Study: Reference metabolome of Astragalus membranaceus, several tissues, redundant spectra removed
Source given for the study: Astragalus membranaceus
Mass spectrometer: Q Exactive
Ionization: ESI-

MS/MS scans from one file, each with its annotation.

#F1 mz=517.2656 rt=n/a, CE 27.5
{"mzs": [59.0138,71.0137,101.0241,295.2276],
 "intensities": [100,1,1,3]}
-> The ion is C25H41O11-. (p = 0.96).
Peak assignments: 59.0138 C2H3O2-

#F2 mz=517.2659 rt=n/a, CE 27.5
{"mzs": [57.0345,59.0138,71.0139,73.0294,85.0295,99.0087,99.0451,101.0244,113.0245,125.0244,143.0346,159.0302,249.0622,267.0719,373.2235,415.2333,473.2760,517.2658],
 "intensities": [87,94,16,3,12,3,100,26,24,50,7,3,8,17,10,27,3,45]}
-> The ion is C25H41O11-. (p = 1.00).
Peak assignments: 57.0345 C3H5O-; 59.0138 C2H3O2-; 71.0139 C3H3O2-; 85.0295 C4H5O2-; 99.0451 C5H7O2-; 101.0244 C4H5O3-; 113.0245 C5H5O3-; 125.0244 C6H5O3-; 143.0346 C6H7O4-; 249.0622 C9H13O8-; 267.0719 C9H15O9-; 373.2235 C19H33O7-; 415.2333 C21H35O8-; 517.2658 precursor

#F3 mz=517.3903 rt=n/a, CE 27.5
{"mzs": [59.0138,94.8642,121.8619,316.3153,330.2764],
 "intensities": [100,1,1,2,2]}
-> The ion is C32H53O5-. (p = 0.98).
Structure candidates, most likely first: CC(=O)OC1CC2C3(C)CCC(O)C(C)(C)C3CCC2(C)C2(C)CCC(C3(C)CCC(C(C)(C)O)O3)C12 as [M-H]-, p=0.15; gamma-Irigermanal, C=C1CCC(C)C(C)(C)C1CCC(C)=CCCC1(C)C(CCCO)C(=C(C)C=O)CCC1(C)O as [M+HCOO]-, p=0.05; none of these, p=0.80
Peak assignments: 59.0138 C2H3O2-
